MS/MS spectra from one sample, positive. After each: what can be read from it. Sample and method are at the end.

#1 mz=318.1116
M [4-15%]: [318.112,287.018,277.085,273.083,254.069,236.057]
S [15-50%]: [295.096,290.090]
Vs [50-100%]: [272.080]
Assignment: No confident match or formula. It comes off at 5.3 min.

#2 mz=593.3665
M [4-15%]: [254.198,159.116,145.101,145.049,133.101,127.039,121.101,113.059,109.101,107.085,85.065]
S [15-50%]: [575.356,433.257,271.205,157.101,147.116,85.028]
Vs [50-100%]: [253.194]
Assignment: Composition C33H53O9+; not identified further. It comes off at 5.1 min.
Fragment ions: m/z 85.028 C4H5O2+; m/z 85.065 C5H9O+; m/z 107.085 C8H11+; m/z 109.101 C8H13+; m/z 113.059 C6H9O2+; m/z 121.101 C9H13+; m/z 127.039 C6H7O3+; m/z 133.101 C10H13+; m/z 145.049 C6H9O4+; m/z 145.101 C11H13+; m/z 147.116 C11H15+; m/z 157.101 C12H13+; m/z 159.116 C12H15+; m/z 253.194 C19H25+; m/z 271.205 C19H27O+; m/z 433.257 C25H37O6+; m/z 575.356 C33H51O8+ (loss of H2O)

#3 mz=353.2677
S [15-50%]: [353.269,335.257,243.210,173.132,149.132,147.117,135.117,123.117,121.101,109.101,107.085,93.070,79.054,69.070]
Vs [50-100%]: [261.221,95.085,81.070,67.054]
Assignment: Composition C21H37O4+; not identified further. It comes off at 5.2 min.
Fragment ions: m/z 67.054 C5H7+; m/z 69.070 C5H9+; m/z 79.054 C6H7+; m/z 81.070 C6H9+; m/z 93.070 C7H9+; m/z 95.085 C7H11+; m/z 107.085 C8H11+; m/z 109.101 C8H13+; m/z 121.101 C9H13+; m/z 123.117 C9H15+; m/z 135.117 C10H15+; m/z 147.117 C11H15+; m/z 149.132 C11H17+; m/z 173.132 C13H17+; m/z 243.210 C18H27+; m/z 261.221 C18H29O+ (loss of C3H8O3); m/z 335.257 C21H35O3+ (loss of H2O); m/z 353.269 C21H37O4+ precursor

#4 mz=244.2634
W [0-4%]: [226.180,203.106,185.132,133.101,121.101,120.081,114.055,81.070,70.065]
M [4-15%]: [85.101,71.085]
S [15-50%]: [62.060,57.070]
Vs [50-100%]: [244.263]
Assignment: Likely formula C15H33NO ([M+H]+, ion C15H34NO+). It comes off at 5.4 min.
Fragment ions: m/z 57.070 C4H9+; m/z 62.060 C2H8NO+; m/z 70.065 C4H8N+; m/z 71.085 C5H11+; m/z 81.070 C6H9+; m/z 85.101 C6H13+; m/z 244.263 C15H34NO+ precursor
Chance of each structure for C15H33NO [M+H]+: 15% 2-(tridecan-2-ylamino)ethanol, CCCCCCCCCCCC(C)NCCO; 85% none of these

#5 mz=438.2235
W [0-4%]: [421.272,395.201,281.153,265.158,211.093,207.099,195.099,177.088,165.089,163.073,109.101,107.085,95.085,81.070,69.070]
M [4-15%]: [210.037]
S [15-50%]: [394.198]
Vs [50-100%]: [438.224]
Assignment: Likely formula C24H33NO5 ([M+Na]+, ion C24H33NNaO5+). It comes off at 5.1 min.
Fragment ions: m/z 69.070 C5H9+; m/z 81.070 C6H9+; m/z 95.085 C7H11+; m/z 107.085 C8H11+; m/z 109.101 C8H13+; m/z 163.073 C8H12NaO2+; m/z 165.089 C8H14NaO2+; m/z 177.088 C9H14NaO2+; m/z 195.099 C9H16NaO3+; m/z 207.099 C10H16NaO3+; m/z 210.037 C7H9NNaO5+; m/z 211.093 C9H16NaO4+; m/z 265.158 C19H21O+; m/z 281.153 C19H21O2+; m/z 394.198 C22H29NNaO4+ (loss of C2H4O); m/z 438.224 C24H33NNaO5+ precursor

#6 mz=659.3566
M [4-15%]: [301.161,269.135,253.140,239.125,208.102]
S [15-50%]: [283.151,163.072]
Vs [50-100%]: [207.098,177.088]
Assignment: Not annotated. It comes off at 5.3 min.

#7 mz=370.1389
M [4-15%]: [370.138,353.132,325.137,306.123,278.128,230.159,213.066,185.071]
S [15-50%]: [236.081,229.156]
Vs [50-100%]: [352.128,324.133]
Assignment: Likely formula C19H19N3O5 ([M+H]+, ion C19H20N3O5+). It comes off at 5.2 min.
Fragment ions: m/z 185.071 C11H9N2O+; m/z 213.066 C12H9N2O2+; m/z 236.081 C14H10N3O+; m/z 278.128 C17H16N3O+ (loss of C2H4O4); m/z 306.123 C18H16N3O2+ (loss of CH2O2 + H2O); m/z 324.133 C18H18N3O3+ (loss of CH2O2); m/z 352.128 C19H18N3O4+ (loss of H2O); m/z 370.138 C19H20N3O5+ precursor

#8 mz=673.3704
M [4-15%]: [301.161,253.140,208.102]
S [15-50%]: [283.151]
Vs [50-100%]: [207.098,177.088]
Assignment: Unassigned. It comes off at 5.3 min.

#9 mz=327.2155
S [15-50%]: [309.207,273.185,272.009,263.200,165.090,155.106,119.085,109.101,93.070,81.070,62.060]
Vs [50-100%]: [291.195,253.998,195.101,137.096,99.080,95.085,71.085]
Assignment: Composition C18H31O5+; not identified further. It comes off at 5.4 min.
Fragment ions: m/z 71.085 C5H11+; m/z 81.070 C6H9+; m/z 93.070 C7H9+; m/z 95.085 C7H11+; m/z 99.080 C6H11O+; m/z 109.101 C8H13+; m/z 119.085 C9H11+; m/z 137.096 C9H13O+; m/z 155.106 C9H15O2+; m/z 165.090 C10H13O2+; m/z 195.101 C11H15O3+; m/z 263.200 C17H27O2+ (loss of CH2O2 + H2O); m/z 273.185 C18H25O2+ (loss of 3 H2O); m/z 291.195 C18H27O3+ (loss of 2 H2O)

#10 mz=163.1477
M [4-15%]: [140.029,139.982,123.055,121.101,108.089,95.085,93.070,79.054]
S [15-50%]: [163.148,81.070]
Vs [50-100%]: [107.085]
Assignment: Composition C12H19+; not identified further. It comes off at 5.0 min.
Fragment ions: m/z 79.054 C6H7+ (loss of C6H12); m/z 81.070 C6H9+ (loss of C6H10); m/z 93.070 C7H9+ (loss of C5H10); m/z 95.085 C7H11+ (loss of C5H8); m/z 107.085 C8H11+ (loss of C4H8); m/z 121.101 C9H13+ (loss of C3H6); m/z 163.148 C12H19+ precursor

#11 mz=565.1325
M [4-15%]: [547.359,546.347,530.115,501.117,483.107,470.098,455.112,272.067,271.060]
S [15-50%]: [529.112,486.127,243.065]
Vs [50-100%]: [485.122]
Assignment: Likely formula C29H24O12 ([M+H]+, ion C29H25O12+). It comes off at 5.1 min.
Fragment ions: m/z 243.065 C14H11O4+; m/z 271.060 C15H11O5+; m/z 455.112 C27H19O7+; m/z 483.107 C28H19O8+ (loss of CH6O4); m/z 485.122 C28H21O8+ (loss of CH4O4); m/z 501.117 C28H21O9+ (loss of CH2O2 + H2O); m/z 529.112 C29H21O10+ (loss of 2 H2O)
Chance of each structure for C29H24O12 [M+H]+: 13% COc1cc(O)c(C(=O)O)c(-c2c(C)cc(O)c(O)c2-c2c(O)c(O)cc(C)c2-c2cc(O)cc(O)c2C(=O)O)c1 (in silico); 87% none of these

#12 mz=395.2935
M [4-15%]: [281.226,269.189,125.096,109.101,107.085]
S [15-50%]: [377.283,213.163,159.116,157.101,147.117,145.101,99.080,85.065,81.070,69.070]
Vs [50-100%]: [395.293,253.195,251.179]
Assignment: Composition C27H39O2+; not identified further. It comes off at 5.3 min.
Fragment ions: m/z 69.070 C5H9+; m/z 81.070 C6H9+; m/z 85.065 C5H9O+; m/z 99.080 C6H11O+; m/z 107.085 C8H11+; m/z 109.101 C8H13+; m/z 125.096 C8H13O+; m/z 145.101 C11H13+; m/z 147.117 C11H15+; m/z 157.101 C12H13+; m/z 159.116 C12H15+; m/z 213.163 C16H21+; m/z 251.179 C19H23+; m/z 253.195 C19H25+; m/z 269.189 C19H25O+; m/z 281.226 C21H29+; m/z 377.283 C27H37O+ (loss of H2O); m/z 395.293 C27H39O2+ precursor

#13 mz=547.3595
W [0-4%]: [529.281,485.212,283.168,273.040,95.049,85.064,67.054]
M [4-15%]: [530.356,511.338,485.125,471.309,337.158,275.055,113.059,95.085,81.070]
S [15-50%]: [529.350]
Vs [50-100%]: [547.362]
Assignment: Likely formula C30H52O7 ([M+Na]+, ion C30H52NaO7+). It comes off at 5.0 min.
Fragment ions: m/z 67.054 C5H7+; m/z 81.070 C6H9+; m/z 85.064 C5H9O+; m/z 95.049 C6H7O+; m/z 95.085 C7H11+; m/z 113.059 C6H9O2+; m/z 283.168 C19H23O2+; m/z 529.350 C30H50NaO6+ (loss of H2O); m/z 547.362 C30H52NaO7+ precursor

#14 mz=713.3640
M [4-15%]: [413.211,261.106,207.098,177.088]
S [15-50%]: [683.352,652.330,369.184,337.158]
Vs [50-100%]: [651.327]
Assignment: No confident match or formula. It comes off at 5.3 min.

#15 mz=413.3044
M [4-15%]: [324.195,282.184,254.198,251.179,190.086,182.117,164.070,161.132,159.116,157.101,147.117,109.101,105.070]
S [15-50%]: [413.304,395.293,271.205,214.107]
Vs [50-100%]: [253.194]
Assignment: Composition C27H41O3+; not identified further. Class: Steroids and steroid derivatives. It comes off at 5.2 min.
Fragment ions: m/z 105.070 C8H9+; m/z 109.101 C8H13+; m/z 147.117 C11H15+; m/z 157.101 C12H13+; m/z 159.116 C12H15+; m/z 161.132 C12H17+; m/z 251.179 C19H23+; m/z 253.194 C19H25+; m/z 271.205 C19H27O+; m/z 395.293 C27H39O2+ (loss of H2O); m/z 413.304 C27H41O3+ precursor

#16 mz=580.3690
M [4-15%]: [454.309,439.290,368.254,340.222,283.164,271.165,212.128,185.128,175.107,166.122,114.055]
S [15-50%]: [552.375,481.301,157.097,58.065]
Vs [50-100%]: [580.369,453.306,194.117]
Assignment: [M+H]+, C29H49N5O7, CCC(C)C1NC(=O)C2CCCN2C(=O)C(CC(C)C)OC(=O)CCNC(=O)C(C)N(C)C(=O)C(C(C)C)NC1=O, 3-L-Valinedestruxin B [level 2] Stereochemistry is not determined. It comes off at 5.2 min.
Fragment ions: m/z 58.065 C3H8N+; m/z 114.055 C5H8NO2+; m/z 157.097 C7H13N2O2+; m/z 175.107 C7H15N2O3+; m/z 185.128 C9H17N2O2+; m/z 194.117 C11H16NO2+; m/z 212.128 C11H18NO3+; m/z 271.165 C13H23N2O4+; m/z 283.164 C14H23N2O4+; m/z 340.222 C17H30N3O4+; m/z 368.254 C19H34N3O4+; m/z 453.306 C23H41N4O5+; m/z 481.301 C24H41N4O6+ (loss of C5H9NO); m/z 552.375 C28H50N5O6+ (loss of CO); m/z 580.369 C29H50N5O7+ precursor

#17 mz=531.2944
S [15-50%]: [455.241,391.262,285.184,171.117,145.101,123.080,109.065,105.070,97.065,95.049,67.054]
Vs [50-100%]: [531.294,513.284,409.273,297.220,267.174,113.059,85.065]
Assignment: Composition C30H43O8+; not identified further. It comes off at 5.0 min.
Fragment ions: m/z 67.054 C5H7+; m/z 85.065 C5H9O+; m/z 95.049 C6H7O+; m/z 97.065 C6H9O+; m/z 105.070 C8H9+; m/z 109.065 C7H9O+; m/z 113.059 C6H9O2+; m/z 123.080 C8H11O+; m/z 145.101 C11H13+; m/z 171.117 C13H15+; m/z 267.174 C19H23O+; m/z 285.184 C19H25O2+; m/z 297.220 C21H29O+; m/z 391.262 C27H35O2+; m/z 409.273 C27H37O3+; m/z 455.241 C27H35O6+ (loss of C3H8O2); m/z 513.284 C30H41O7+ (loss of H2O); m/z 531.294 C30H43O8+ precursor

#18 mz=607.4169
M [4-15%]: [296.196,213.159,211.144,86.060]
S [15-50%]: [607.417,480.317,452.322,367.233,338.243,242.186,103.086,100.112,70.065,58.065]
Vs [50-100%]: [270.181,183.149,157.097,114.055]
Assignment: Likely formula C31H54N6O6 ([M+H]+, ion C31H55N6O6+). It comes off at 5.3 min.
Fragment ions: m/z 58.065 C3H8N+; m/z 70.065 C4H8N+; m/z 86.060 C4H8NO+; m/z 100.112 C6H14N+; m/z 103.086 C4H11N2O+; m/z 114.055 C5H8NO2+; m/z 157.097 C7H13N2O2+; m/z 183.149 C10H19N2O+; m/z 211.144 C11H19N2O2+; m/z 213.159 C11H21N2O2+; m/z 242.186 C12H24N3O2+; m/z 270.181 C13H24N3O3+; m/z 296.196 C15H26N3O3+; m/z 338.243 C18H32N3O3+; m/z 367.233 C18H31N4O4+; m/z 452.322 C23H42N5O4+; m/z 480.317 C24H42N5O5+; m/z 607.417 C31H55N6O6+ precursor

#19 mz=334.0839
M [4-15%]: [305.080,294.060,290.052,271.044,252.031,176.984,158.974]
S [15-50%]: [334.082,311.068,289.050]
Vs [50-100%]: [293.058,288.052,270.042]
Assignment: Unassigned. It comes off at 5.2 min.

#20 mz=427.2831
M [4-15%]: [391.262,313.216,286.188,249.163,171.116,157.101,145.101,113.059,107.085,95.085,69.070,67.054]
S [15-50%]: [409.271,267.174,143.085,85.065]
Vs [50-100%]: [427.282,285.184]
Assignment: Composition C27H39O4+; not identified further. It comes off at 5.0 min.
Fragment ions: m/z 67.054 C5H7+; m/z 69.070 C5H9+; m/z 85.065 C5H9O+; m/z 95.085 C7H11+; m/z 107.085 C8H11+; m/z 113.059 C6H9O2+; m/z 143.085 C11H11+; m/z 145.101 C11H13+; m/z 157.101 C12H13+; m/z 171.116 C13H15+; m/z 249.163 C19H21+; m/z 267.174 C19H23O+; m/z 285.184 C19H25O2+; m/z 313.216 C21H29O2+; m/z 391.262 C27H35O2+ (loss of 2 H2O); m/z 427.282 C27H39O4+ precursor

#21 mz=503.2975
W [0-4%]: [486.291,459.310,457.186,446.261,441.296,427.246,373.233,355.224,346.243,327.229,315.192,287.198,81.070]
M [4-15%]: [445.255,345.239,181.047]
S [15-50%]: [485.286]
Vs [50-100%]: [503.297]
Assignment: Likely formula C27H44O7 ([M+Na]+, ion C27H44NaO7+). It comes off at 5.3 min.
Fragment ions: m/z 81.070 C6H9+; m/z 181.047 C7H10NaO4+; m/z 287.198 C17H28NaO2+; m/z 315.192 C18H28NaO3+; m/z 327.229 C20H32NaO2+; m/z 345.239 C20H34NaO3+; m/z 355.224 C21H32NaO3+; m/z 441.296 C26H42NaO4+ (loss of CH2O3); m/z 445.255 C24H38NaO6+ (loss of C3H6O); m/z 485.286 C27H42NaO6+ (loss of H2O); m/z 503.297 C27H44NaO7+ precursor
Chance of each structure for C27H44O7 [M+Na]+: 11% CCC(O)C(C)C1OC1CC(C)C=CC=CC1OC(=O)CC(O)CCC(C)(O)C(O)C=CC1C; 6% Acutiphycin, CCCCCC1CC=C(C)C(O)C(C)(C)C(=O)C(C)C=C(C)C2CC(O)CC(O)(CC(=O)O1)O2; 3% CCC(O)C(C)C1OC1CC(C)C=CC=C(C)C1CC=CC(O)C(C)(O)CCC(O)CC(=O)O1 (in silico); 80% none of these

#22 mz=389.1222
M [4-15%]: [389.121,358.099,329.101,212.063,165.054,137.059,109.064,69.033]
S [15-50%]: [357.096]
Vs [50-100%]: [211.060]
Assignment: [M+H]+ of 3-O-methylfunicone (C20H20O8); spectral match. CC=Cc1occ(C(=O)c2c(OC)cc(OC)cc2C(=O)OC)c(=O)c1OC. It comes off at 5.2 min.
Fragment ions: m/z 69.033 C4H5O+; m/z 109.064 C7H9O+; m/z 137.059 C8H9O2+; m/z 165.054 C9H9O3+ (piece *c1coc(C=CC)c(OC)c1=O); m/z 211.060 C10H11O5+; m/z 329.101 C18H17O6+ (piece *c1cc(OC)cc(OC)c1C(=O)c1coc(C=CC)c(OC)c1=O); m/z 357.096 C19H17O7+ (loss of CH4O); m/z 389.121 C20H21O8+ precursor

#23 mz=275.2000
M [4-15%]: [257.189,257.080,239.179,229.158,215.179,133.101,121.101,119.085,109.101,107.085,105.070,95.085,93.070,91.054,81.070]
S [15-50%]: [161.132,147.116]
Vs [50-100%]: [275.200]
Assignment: Composition C18H27O2+; not identified further. Class: Fatty Acyls. It comes off at 5.1 min.
Fragment ions: m/z 81.070 C6H9+; m/z 91.054 C7H7+; m/z 93.070 C7H9+; m/z 95.085 C7H11+; m/z 105.070 C8H9+; m/z 107.085 C8H11+; m/z 109.101 C8H13+; m/z 119.085 C9H11+; m/z 121.101 C9H13+; m/z 133.101 C10H13+; m/z 147.116 C11H15+; m/z 161.132 C12H17+; m/z 215.179 C16H23+ (loss of C2H4O2); m/z 229.158 C16H21O+ (loss of C2H6O); m/z 239.179 C18H23+ (loss of 2 H2O); m/z 257.189 C18H25O+ (loss of H2O); m/z 275.200 C18H27O2+ precursor

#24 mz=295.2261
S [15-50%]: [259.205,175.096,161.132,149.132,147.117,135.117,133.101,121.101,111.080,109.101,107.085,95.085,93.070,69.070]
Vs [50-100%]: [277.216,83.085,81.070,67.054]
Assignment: Composition C18H31O3+; not identified further. It comes off at 5.1 min.
Fragment ions: m/z 67.054 C5H7+; m/z 69.070 C5H9+; m/z 81.070 C6H9+; m/z 83.085 C6H11+; m/z 93.070 C7H9+; m/z 95.085 C7H11+; m/z 107.085 C8H11+; m/z 109.101 C8H13+; m/z 111.080 C7H11O+; m/z 121.101 C9H13+; m/z 133.101 C10H13+; m/z 135.117 C10H15+; m/z 147.117 C11H15+; m/z 149.132 C11H17+; m/z 161.132 C12H17+; m/z 259.205 C18H27O+ (loss of 2 H2O); m/z 277.216 C18H29O2+ (loss of H2O)

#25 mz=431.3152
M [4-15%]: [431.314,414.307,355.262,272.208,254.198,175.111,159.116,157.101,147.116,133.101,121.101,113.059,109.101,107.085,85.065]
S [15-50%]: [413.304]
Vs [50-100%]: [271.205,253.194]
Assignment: Composition C27H43O4+; not identified further. Class: Steroids and steroid derivatives. It comes off at 5.1 min.
Fragment ions: m/z 85.065 C5H9O+; m/z 107.085 C8H11+; m/z 109.101 C8H13+; m/z 113.059 C6H9O2+; m/z 121.101 C9H13+; m/z 133.101 C10H13+; m/z 147.116 C11H15+; m/z 157.101 C12H13+; m/z 159.116 C12H15+; m/z 175.111 C12H15O+; m/z 253.194 C19H25+; m/z 271.205 C19H27O+; m/z 355.262 C24H35O2+ (loss of C3H8O2); m/z 413.304 C27H41O3+ (loss of H2O); m/z 431.314 C27H43O4+ precursor

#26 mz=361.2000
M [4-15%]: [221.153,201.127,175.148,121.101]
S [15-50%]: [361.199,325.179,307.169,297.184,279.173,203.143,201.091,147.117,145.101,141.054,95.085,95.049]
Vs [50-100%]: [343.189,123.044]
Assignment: Composition C21H29O5+; not identified further. Class: Prenol lipids. It comes off at 5.3 min.
Fragment ions: m/z 95.049 C6H7O+; m/z 95.085 C7H11+; m/z 121.101 C9H13+; m/z 123.044 C7H7O2+; m/z 141.054 C7H9O3+; m/z 145.101 C11H13+; m/z 147.117 C11H15+; m/z 175.148 C13H19+; m/z 201.091 C13H13O2+; m/z 201.127 C14H17O+; m/z 203.143 C14H19O+; m/z 221.153 C14H21O2+; m/z 279.173 C20H23O+ (loss of CH6O4); m/z 297.184 C20H25O2+ (loss of CH2O2 + H2O); m/z 307.169 C21H23O2+ (loss of 3 H2O); m/z 325.179 C21H25O3+ (loss of 2 H2O); m/z 343.189 C21H27O4+ (loss of H2O); m/z 361.199 C21H29O5+ precursor

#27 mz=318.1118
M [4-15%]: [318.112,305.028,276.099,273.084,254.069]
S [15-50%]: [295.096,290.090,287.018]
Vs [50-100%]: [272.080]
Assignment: Unassigned. It comes off at 5.1 min.

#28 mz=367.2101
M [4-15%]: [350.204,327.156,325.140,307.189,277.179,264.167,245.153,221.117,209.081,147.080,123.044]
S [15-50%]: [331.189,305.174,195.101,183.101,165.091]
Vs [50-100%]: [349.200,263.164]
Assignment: Composition C20H31O6+; not identified further. It comes off at 5.3 min.
Fragment ions: m/z 123.044 C7H7O2+; m/z 147.080 C10H11O+; m/z 165.091 C10H13O2+; m/z 183.101 C10H15O3+; m/z 195.101 C11H15O3+; m/z 209.081 C11H13O4+; m/z 221.117 C13H17O3+; m/z 245.153 C16H21O2+; m/z 263.164 C16H23O3+; m/z 277.179 C17H25O3+ (loss of C3H6O3); m/z 305.174 C18H25O4+ (loss of C2H6O2); m/z 331.189 C20H27O4+ (loss of 2 H2O); m/z 349.200 C20H29O5+ (loss of H2O)

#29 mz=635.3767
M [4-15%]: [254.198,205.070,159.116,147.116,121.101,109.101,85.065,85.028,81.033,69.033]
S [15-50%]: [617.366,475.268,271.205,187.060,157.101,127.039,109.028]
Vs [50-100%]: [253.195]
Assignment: Likely formula C35H54O10 ([M+H]+, ion C35H55O10+). Class: Steroids and steroid derivatives. It comes off at 5.2 min.
Fragment ions: m/z 69.033 C4H5O+; m/z 81.033 C5H5O+; m/z 85.028 C4H5O2+; m/z 85.065 C5H9O+; m/z 109.028 C6H5O2+; m/z 109.101 C8H13+; m/z 121.101 C9H13+; m/z 127.039 C6H7O3+; m/z 147.116 C11H15+; m/z 157.101 C12H13+; m/z 159.116 C12H15+; m/z 187.060 C8H11O5+; m/z 205.070 C8H13O6+; m/z 253.195 C19H25+; m/z 271.205 C19H27O+; m/z 475.268 C27H39O7+; m/z 617.366 C35H53O9+ (loss of H2O)

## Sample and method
Source: Alternaria
Mass spectrometer: Q Exactive
Study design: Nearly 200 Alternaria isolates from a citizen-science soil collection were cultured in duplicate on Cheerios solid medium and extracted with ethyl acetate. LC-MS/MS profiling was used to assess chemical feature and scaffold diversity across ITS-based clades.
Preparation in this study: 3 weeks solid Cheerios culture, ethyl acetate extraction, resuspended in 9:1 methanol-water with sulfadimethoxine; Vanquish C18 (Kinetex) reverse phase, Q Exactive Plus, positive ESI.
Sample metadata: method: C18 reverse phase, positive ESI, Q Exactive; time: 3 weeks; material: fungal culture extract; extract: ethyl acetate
Study: Chemical and Genetic Fungal Diversity
Accession: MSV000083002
